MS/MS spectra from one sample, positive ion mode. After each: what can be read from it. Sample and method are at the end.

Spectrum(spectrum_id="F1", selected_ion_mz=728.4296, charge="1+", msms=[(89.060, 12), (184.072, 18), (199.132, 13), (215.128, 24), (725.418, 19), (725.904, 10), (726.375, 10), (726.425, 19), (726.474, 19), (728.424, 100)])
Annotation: The ion is best explained as C41H63NO8P+. RT 5.0 min.
Annotated peaks: m/z 184.072 C5H15NO4P+; m/z 199.132 C11H19O3+; m/z 728.424 C41H63NO8P+ (precursor)

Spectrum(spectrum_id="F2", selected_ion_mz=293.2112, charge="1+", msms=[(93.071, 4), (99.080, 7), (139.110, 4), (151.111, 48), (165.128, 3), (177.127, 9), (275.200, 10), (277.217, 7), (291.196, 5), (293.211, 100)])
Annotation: The ion is C18H29O3+. RT 5.5 min.
Annotated peaks: m/z 99.080 C6H11O+; m/z 139.110 C9H15O+; m/z 151.111 C10H15O+; m/z 177.127 C12H17O+; m/z 275.200 C18H27O2+ (loss of H2O); m/z 293.211 C18H29O3+ (precursor)

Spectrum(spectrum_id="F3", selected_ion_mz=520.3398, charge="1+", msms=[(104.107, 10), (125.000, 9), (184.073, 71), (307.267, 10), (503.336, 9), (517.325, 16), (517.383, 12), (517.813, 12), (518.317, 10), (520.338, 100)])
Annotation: Level 3: LPC 18:2 | C26H50NO7P | [M+H]+. RT 5.9 min.
Annotated peaks: m/z 104.107 C5H14NO+; m/z 125.000 C2H6O4P+; m/z 184.073 C5H15NO4P+; m/z 520.338 C26H51NO7P+ (precursor)

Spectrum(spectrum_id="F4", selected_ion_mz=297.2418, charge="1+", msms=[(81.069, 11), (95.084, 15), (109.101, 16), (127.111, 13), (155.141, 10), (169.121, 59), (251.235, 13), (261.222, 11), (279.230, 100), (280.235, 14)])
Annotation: The ion is C18H33O3+. RT 6.2 min.
Annotated peaks: m/z 81.069 C6H9+; m/z 109.101 C8H13+; m/z 127.111 C8H15O+; m/z 169.121 C10H17O2+; m/z 251.235 C17H31O+ (loss of CH2O2); m/z 279.230 C18H31O2+ (loss of H2O)

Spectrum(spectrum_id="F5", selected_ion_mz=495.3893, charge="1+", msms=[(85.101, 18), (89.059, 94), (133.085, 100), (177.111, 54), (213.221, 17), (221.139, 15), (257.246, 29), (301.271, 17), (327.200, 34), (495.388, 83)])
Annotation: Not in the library, but it fragments like Laureth-5 (CCCCCCCCCCCCOCCOCCOCCOCCOCCO) offset by +88.0524 = +C4H8O2. Formula C26H54O8, [M+H]+. The scaffold is a hypothesis. RT 6.4 min.
Annotated peaks: m/z 85.101 C6H13+; m/z 89.059 C4H9O2+; m/z 133.085 C6H13O3+; m/z 177.111 C8H17O4+; m/z 257.246 C16H33O2+; m/z 327.200 C14H31O8+; m/z 495.388 C26H55O8+ (precursor)

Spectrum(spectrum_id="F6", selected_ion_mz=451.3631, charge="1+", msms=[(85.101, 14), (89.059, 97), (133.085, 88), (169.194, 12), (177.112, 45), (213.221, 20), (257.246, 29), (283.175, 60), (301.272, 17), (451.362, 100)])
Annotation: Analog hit: Laureth-5 | CCCCCCCCCCCCOCCOCCOCCOCCOCCO | [M+H]+ | delta +44.0262 | +C2H4O. Likely C24H50O7, observed as [M+H]+. The formula is firmer than the structure. RT 6.4 min.
Annotated peaks: m/z 85.101 C6H13+; m/z 169.194 C12H25+; m/z 213.221 C14H29O+; m/z 283.175 C12H27O7+; m/z 451.362 C24H51O7+ (precursor)

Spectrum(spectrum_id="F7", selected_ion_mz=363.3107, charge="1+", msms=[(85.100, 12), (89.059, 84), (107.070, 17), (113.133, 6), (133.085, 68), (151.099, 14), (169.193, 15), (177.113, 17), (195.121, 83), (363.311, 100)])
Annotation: Formula only (level 4): C20H42O5, [M+H]+. RT 6.5 min.
Annotated peaks: m/z 107.070 C4H11O3+; m/z 113.133 C8H17+; m/z 195.121 C8H19O5+; m/z 363.311 C20H43O5+ (precursor)

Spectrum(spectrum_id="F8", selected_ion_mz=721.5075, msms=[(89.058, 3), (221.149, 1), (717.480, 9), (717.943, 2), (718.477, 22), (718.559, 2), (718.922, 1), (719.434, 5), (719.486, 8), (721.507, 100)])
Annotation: No confident match or formula. RT 6.5 min.

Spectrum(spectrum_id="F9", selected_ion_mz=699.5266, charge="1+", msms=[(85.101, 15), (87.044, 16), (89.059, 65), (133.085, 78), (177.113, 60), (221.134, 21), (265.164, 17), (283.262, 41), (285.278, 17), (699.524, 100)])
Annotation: Likely formula C36H74O12 ([M+H]+, ion C36H75O12+). Likely class: Organooxygen compounds. RT 7.0 min.
Annotated peaks: m/z 85.101 C6H13+; m/z 87.044 C4H7O2+; m/z 89.059 C4H9O2+; m/z 133.085 C6H13O3+; m/z 265.164 C12H25O6+; m/z 283.262 C18H35O2+; m/z 285.278 C18H37O2+; m/z 699.524 C36H75O12+ (precursor)
Ranked candidates for C36H74O12 [M+H]+: CCCCCCCCCCCCCCOCCOCCOCCOCCOCCOCCOCCOCCOCCOCCOCCO 0.47; not listed 0.53

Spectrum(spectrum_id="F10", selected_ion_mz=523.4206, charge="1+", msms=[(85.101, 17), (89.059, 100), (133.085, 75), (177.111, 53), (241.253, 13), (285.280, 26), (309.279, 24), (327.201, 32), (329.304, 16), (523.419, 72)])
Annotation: Likely formula C28H58O8 ([M+H]+, ion C28H59O8+). Likely class: Organooxygen compounds. RT 7.1 min.
Annotated peaks: m/z 85.101 C6H13+; m/z 241.253 C16H33O+; m/z 329.304 C20H41O3+; m/z 523.419 C28H59O8+ (precursor)
Ranked candidates for C28H58O8 [M+H]+: CCCCCCCCCCCCCCOCCOCCOCCOCCOCCOCCOCCO 0.45; not listed 0.55

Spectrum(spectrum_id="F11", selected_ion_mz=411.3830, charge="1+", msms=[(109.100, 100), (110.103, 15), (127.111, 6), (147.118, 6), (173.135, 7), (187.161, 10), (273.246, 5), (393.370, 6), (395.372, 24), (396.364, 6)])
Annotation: The ion is C26H51O3+. RT 8.2 min.
Annotated peaks: m/z 109.100 C8H13+; m/z 127.111 C8H15O+; m/z 393.370 C26H49O2+ (loss of H2O)
